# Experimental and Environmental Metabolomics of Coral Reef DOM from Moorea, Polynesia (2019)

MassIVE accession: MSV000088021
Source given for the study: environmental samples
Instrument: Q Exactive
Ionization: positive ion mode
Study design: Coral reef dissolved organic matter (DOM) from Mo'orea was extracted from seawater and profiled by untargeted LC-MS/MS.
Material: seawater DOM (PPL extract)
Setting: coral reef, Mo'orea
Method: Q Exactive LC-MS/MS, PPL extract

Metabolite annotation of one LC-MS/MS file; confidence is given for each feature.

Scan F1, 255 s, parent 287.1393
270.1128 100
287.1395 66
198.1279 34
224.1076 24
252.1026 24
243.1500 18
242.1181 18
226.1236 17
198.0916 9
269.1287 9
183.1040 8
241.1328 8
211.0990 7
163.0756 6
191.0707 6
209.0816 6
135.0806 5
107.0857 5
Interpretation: C16H19N2O3+; most likely C16H18N2O3 as [M+H]+. No structure assigned.
Assigned peaks: 287.1395 C16H19N2O3+ precursor; 270.1128 C16H16NO3+; 269.1287 C16H17N2O2+; 252.1026 C16H14NO2+; 243.1500 C15H19N2O+; 242.1181 C15H16NO2+; 226.1236 C15H16NO+; 224.1076 C15H14NO+; 198.1279 C14H16N+; 198.0916 C13H12NO+; 191.0707 C11H11O3+; 163.0756 C10H11O2+; 135.0806 C9H11O+; 107.0857 C8H11+

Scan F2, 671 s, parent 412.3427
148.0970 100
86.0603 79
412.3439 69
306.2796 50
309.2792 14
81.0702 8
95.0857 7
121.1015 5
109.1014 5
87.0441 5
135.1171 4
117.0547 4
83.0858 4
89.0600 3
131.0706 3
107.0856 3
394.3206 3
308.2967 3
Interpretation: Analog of FA 18:1 amide of gamma-aminobutyric acid; mass difference +44.0262, +C2H4O. Likely C24H45NO4, observed as [M+H]+. The scaffold is a hypothesis.
Assigned peaks: 412.3439 C24H46NO4+ precursor; 309.2792 C20H37O2+; 148.0970 C6H14NO3+; 135.1171 C10H15+; 131.0706 C6H11O3+; 121.1015 C9H13+; 109.1014 C8H13+; 107.0856 C8H11+; 95.0857 C7H11+; 87.0441 C4H7O2+; 86.0603 C4H8NO+; 83.0858 C6H11+; 81.0702 C6H9+

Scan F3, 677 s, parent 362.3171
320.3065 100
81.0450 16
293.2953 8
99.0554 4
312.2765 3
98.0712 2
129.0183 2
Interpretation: Best formula C22H39N3O as [M+H]+; not identified further.
Assigned peaks: 320.3065 C20H38N3+; 293.2953 C19H37N2+; 99.0554 C4H7N2O+; 81.0450 C4H5N2+

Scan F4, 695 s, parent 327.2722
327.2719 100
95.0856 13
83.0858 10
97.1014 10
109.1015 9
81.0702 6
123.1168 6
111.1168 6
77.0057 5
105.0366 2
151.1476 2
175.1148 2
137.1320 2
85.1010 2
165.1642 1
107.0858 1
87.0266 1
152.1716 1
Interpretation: Tentative composition C20H39OS+.
Assigned peaks: 327.2719 C20H39OS+ precursor; 175.1148 C9H19OS+; 165.1642 C12H21+; 151.1476 C11H19+; 137.1320 C10H17+; 123.1168 C9H15+; 111.1168 C8H15+; 109.1015 C8H13+; 107.0858 C8H11+; 105.0366 C4H9OS+; 97.1014 C7H13+; 95.0856 C7H11+; 87.0266 C4H7S+; 85.1010 C6H13+; 83.0858 C6H11+; 81.0702 C6H9+; 77.0057 C2H5OS+
